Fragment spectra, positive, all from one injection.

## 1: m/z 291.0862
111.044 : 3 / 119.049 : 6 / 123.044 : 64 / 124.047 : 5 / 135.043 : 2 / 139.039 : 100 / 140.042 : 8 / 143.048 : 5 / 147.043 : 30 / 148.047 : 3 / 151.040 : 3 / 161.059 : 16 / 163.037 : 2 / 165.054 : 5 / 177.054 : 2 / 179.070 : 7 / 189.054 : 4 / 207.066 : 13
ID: Neutral formula C15H14O6 ([M+H]+); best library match epicatechin, SMILES Oc1cc(O)c2c(c1)OC(c1ccc(O)c(O)c1)C(O)C2. The spectrum does not separate it from 3`,4,4`,5,7-Pentahydroxyflavan (Oc1cc(O)c2c(c1)OC(c1ccc(O)c(O)c1)CC2O). Elutes at 104 s.
Assigned peaks: 111.044 C6H7O2+; 119.049 C8H7O+; 123.044 C7H7O2+; 135.043 C8H7O2+; 139.039 C7H7O3+; 143.048 C10H7O+; 147.043 C9H7O2+; 151.040 C8H7O3+; 161.059 C10H9O2+; 165.054 C9H9O3+; 177.054 C10H9O3+; 179.070 C10H11O3+; 189.054 C11H9O3+; 207.066 C11H11O4+ (C4H4O2 lost)

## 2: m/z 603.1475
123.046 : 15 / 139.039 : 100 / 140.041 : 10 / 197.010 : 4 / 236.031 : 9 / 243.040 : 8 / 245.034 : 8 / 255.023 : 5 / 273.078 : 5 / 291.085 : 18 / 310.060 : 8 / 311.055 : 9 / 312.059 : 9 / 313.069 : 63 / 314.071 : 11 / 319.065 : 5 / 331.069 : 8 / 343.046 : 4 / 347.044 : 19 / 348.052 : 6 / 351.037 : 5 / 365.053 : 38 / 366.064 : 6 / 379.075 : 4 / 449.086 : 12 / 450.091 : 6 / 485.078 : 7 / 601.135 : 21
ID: Composition C30H28NaO12+; not identified further. Confidence 0.98. Elutes at 111 s.
Assigned peaks: 139.039 C7H7O3+; 243.040 C15H8NaO2+; 331.069 C13H15O10+; 343.046 C17H11O8+; 351.037 C15H11O10+; 365.053 C16H13O10+

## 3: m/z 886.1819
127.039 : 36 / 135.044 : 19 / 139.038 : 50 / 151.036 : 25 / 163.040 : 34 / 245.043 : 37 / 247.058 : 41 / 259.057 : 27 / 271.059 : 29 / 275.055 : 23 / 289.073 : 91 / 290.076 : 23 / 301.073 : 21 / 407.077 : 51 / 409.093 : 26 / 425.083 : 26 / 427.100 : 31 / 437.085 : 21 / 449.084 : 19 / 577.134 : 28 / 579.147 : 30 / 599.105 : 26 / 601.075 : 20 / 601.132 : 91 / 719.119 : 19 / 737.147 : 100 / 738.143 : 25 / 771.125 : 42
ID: Not annotated. Elutes at 134 s.

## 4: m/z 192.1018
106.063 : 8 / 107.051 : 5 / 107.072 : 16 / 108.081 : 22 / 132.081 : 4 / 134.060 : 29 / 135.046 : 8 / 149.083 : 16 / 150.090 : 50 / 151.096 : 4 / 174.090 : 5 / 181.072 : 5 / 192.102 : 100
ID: Composition C11H14NO2+; not identified further. Class: Pyridines and derivatives. Confidence 1.00. Elutes at 165 s.
Assigned peaks: 107.072 C7H9N+•; 108.081 C7H10N+ (C4H4O2 lost); 132.081 C9H10N+ (C2H4O2 lost); 134.060 C8H8NO+ (C3H6O lost); 149.083 C9H11NO+•; 150.090 C9H12NO+ (C2H2O lost); 192.102 precursor

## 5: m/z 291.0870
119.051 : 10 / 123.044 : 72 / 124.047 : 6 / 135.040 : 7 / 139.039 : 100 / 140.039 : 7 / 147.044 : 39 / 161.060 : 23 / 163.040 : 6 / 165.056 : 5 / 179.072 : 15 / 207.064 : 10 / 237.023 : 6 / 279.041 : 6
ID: [M+H]+, C15H14O6, Oc1cc(O)c2c(c1)OC(c1ccc(O)c(O)c1)C(O)C2, epicatechin [level 2] Alternative with the same formula: 3`,4,4`,5,7-Pentahydroxyflavan (Oc1cc(O)c2c(c1)OC(c1ccc(O)c(O)c1)CC2O). Elutes at 187 s.
Assigned peaks: 123.044 C7H7O2+; 139.039 C7H7O3+; 147.044 C9H7O2+; 161.060 C10H9O2+; 163.040 C9H7O3+; 165.056 C9H9O3+; 207.064 C11H11O4+ (C4H4O2 lost)

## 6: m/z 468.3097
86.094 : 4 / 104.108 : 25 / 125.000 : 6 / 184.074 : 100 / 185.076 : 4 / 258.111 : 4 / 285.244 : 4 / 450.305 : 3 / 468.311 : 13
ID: [M+H]+ of LPC 14:0, C22H46NO7P (rule-based lipid annotation). Elutes at 386 s.
Assigned peaks: 104.108 C5H14NO+; 125.000 C2H6O4P+; 184.074 C5H15NO4P+; 285.244 C17H33O3+; 468.311 precursor

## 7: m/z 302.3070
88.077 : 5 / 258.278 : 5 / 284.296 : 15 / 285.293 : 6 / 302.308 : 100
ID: Composition C18H40NO2+; not identified further. Confidence 1.00. Elutes at 387 s.
Assigned peaks: 88.077 C4H10NO+; 258.278 C16H36NO+ (C2H4O lost); 284.296 C18H38NO+ (H2O lost); 302.308 precursor

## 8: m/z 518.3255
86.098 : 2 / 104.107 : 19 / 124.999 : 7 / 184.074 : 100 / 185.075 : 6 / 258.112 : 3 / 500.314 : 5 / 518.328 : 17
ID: lysophosphatidylcholine; LPC 18:3; C26H48NO7P; [M+H]+. Elutes at 392 s.
Assigned peaks: 104.107 C5H14NO+; 124.999 C2H6O4P+; 184.074 C5H15NO4P+; 500.314 C26H47NO6P+ (H2O lost); 518.328 precursor

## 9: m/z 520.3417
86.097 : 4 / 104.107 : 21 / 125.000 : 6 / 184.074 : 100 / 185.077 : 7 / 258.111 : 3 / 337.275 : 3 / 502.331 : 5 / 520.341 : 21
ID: lysophosphatidylcholine; LPC 18:2; C26H50NO7P; [M+H]+. Elutes at 411 s.
Assigned peaks: 104.107 C5H14NO+; 125.000 C2H6O4P+; 184.074 C5H15NO4P+; 502.331 C26H49NO6P+ (H2O lost); 520.341 precursor

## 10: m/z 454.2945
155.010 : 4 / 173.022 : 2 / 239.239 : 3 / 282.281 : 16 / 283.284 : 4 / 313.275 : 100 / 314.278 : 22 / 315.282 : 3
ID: Level 3: LPE 16:0 | C21H44NO7P | [M+H]+. Elutes at 419 s.
Assigned peaks: 282.281 C18H36NO+; 313.275 C19H37O3+

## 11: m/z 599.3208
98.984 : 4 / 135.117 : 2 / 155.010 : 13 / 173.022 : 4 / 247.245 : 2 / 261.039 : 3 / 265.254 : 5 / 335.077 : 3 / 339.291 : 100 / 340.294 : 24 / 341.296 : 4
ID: C27H52O12P+; most likely C27H51O12P as [M+H]+. No structure assigned. Class: Glycerophospholipids. Confidence 0.99. Elutes at 419 s.
Assigned peaks: 98.984 H4O4P+; 155.010 C3H8O5P+; 173.022 C3H10O6P+; 265.254 C18H33O+; 339.291 C21H39O3+

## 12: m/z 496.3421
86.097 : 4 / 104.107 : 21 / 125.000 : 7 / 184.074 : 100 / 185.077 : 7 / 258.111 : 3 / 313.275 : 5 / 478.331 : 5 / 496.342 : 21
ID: [M+H]+ of LPC 16:0, C24H50NO7P (rule-based lipid annotation). Elutes at 422 s.
Assigned peaks: 104.107 C5H14NO+; 125.000 C2H6O4P+; 184.074 C5H15NO4P+; 313.275 C19H37O3+; 478.331 C24H49NO6P+ (H2O lost); 496.342 precursor

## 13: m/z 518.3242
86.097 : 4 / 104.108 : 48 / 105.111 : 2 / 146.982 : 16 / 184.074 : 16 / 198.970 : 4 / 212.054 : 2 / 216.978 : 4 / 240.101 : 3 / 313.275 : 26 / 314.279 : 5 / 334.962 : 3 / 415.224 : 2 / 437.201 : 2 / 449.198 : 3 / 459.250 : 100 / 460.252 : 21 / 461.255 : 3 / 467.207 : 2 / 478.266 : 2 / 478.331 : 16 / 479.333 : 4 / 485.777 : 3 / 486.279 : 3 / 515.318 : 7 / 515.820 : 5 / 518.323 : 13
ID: [M+Na]+ of C24H50NO7P. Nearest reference: LPC 16:0; the fit is partial. Elutes at 423 s.
Assigned peaks: 86.097 C5H12N+; 104.108 C5H14NO+; 146.982 C2H5NaO4P+; 313.275 C19H37O3+; 415.224 C19H37NaO6P+; 459.250 C21H41NaO7P+ (C3H9N lost)

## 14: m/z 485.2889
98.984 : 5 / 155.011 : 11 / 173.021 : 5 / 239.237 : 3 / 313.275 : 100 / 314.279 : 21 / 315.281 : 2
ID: [M+H]+ of LPG 16:0, C22H45O9P; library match, given at the level the spectrum supports. Elutes at 428 s.
Assigned peaks: 155.011 C3H8O5P+; 173.021 C3H10O6P+; 239.237 C16H31O+; 313.275 C19H37O3+

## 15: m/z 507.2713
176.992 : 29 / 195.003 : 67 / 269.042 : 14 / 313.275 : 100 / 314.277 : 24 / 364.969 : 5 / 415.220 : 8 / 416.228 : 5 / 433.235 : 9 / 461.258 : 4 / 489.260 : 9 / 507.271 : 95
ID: Lipid LPG 16:0 (C22H45O9P, [M+Na]+); chains and positions are not fixed. Confidence 0.90. Elutes at 429 s.
Assigned peaks: 176.992 C3H7NaO5P+; 195.003 C3H9NaO6P+; 313.275 C19H37O3+; 415.220 C19H37NaO6P+ (C3H8O3 lost); 489.260 C22H43NaO8P+ (H2O lost); 507.271 precursor

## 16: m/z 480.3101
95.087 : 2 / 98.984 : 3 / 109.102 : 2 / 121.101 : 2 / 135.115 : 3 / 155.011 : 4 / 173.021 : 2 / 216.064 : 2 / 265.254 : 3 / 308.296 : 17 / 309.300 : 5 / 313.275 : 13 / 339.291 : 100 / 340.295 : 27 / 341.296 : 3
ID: LPE 18:1, C23H46NO7P, [M+H]+; lysophosphatidylethanolamine by its class-specific fragments. Elutes at 430 s.
Assigned peaks: 308.296 C20H38NO+; 313.275 C19H37O3+; 339.291 C21H39O3+

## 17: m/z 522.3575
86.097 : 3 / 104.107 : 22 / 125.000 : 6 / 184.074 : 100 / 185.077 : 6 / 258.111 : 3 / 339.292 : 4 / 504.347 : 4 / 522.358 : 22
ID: Lipid: LPC 18:1 (C26H52NO7P, [M+H]+). The chain is known only by its carbons and double bonds. Elutes at 433 s.
Assigned peaks: 104.107 C5H14NO+; 125.000 C2H6O4P+; 184.074 C5H15NO4P+; 504.347 C26H51NO6P+ (H2O lost); 522.358 precursor

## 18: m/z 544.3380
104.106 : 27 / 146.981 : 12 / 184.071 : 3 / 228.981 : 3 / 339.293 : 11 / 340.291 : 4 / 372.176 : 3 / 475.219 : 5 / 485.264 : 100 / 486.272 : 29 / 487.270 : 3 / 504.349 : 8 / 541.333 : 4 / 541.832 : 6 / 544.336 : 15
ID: C26H52NNaO7P+; most likely C26H52NO7P as [M+Na]+. No structure assigned. Class: Glycerophospholipids. Confidence 0.99. Elutes at 434 s.
Assigned peaks: 104.106 C5H14NO+; 146.981 C2H5NaO4P+; 339.293 C24H37N+•; 485.264 C23H43NaO7P+ (C3H9N lost); 504.349 C26H51NO6P+ (HNaO lost); 544.336 precursor

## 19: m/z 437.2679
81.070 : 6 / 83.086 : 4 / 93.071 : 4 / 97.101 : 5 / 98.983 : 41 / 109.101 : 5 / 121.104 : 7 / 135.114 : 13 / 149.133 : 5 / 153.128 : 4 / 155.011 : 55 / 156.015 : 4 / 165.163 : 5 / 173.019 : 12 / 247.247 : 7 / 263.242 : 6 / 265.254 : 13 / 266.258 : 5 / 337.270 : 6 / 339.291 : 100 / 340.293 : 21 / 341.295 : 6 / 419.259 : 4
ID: Tentative: LPA 18:1 (C21H41O7P, [M+H]+). Elutes at 458 s.
Assigned peaks: 81.070 C6H9+; 83.086 C6H11+; 93.071 C7H9+; 97.101 C7H13+; 98.983 H4O4P+; 109.101 C8H13+; 149.133 C11H17+; 155.011 C3H8O5P+; 265.254 C18H33O+; 339.291 C21H39O3+ (H3PO4 lost)

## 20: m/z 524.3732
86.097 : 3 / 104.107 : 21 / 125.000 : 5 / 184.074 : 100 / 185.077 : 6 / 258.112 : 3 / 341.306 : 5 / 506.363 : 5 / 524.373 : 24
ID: lysophosphatidylcholine; LPC 18:0; C26H54NO7P; [M+H]+. Elutes at 460 s.
Assigned peaks: 104.107 C5H14NO+; 125.000 C2H6O4P+; 184.074 C5H15NO4P+; 341.306 C21H41O3+; 506.363 C26H53NO6P+ (H2O lost); 524.373 precursor

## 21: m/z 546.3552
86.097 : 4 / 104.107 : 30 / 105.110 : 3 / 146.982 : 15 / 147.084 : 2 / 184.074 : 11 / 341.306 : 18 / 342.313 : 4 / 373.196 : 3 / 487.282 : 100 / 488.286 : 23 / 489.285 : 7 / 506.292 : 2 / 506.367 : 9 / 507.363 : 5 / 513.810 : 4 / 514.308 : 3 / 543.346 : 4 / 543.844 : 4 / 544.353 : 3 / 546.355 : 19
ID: Level 3: C26H54NO7P | [M+Na]+ | LPC 18:0 or isomer. Elutes at 460 s.
Assigned peaks: 86.097 C5H12N+; 104.107 C5H14NO+; 146.982 C2H5NaO4P+; 341.306 C21H41O3+; 487.282 C23H45NaO7P+ (C3H9N lost)

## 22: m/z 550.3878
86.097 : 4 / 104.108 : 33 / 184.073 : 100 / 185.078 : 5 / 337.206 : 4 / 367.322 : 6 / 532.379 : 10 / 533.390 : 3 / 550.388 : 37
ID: lysophosphatidylcholine; LPC 20:1; C28H56NO7P; [M+H]+. Elutes at 469 s.
Assigned peaks: 104.108 C5H14NO+; 184.073 C5H15NO4P+; 367.322 C23H43O3+; 532.379 C28H55NO6P+ (H2O lost); 550.388 precursor

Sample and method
Source given for the study: food metagenome
Acquired on: maXis
Sample metadata: material: Pecans; setting: solid material, frozen; extract: ethanol-water (19:1); method: C18 reverse phase UHPLC, ESI positive, Bruker maXis impact HD; food category: food_source_plant
Data set: GFOP - Food - Beverage - Data set 1
Tags: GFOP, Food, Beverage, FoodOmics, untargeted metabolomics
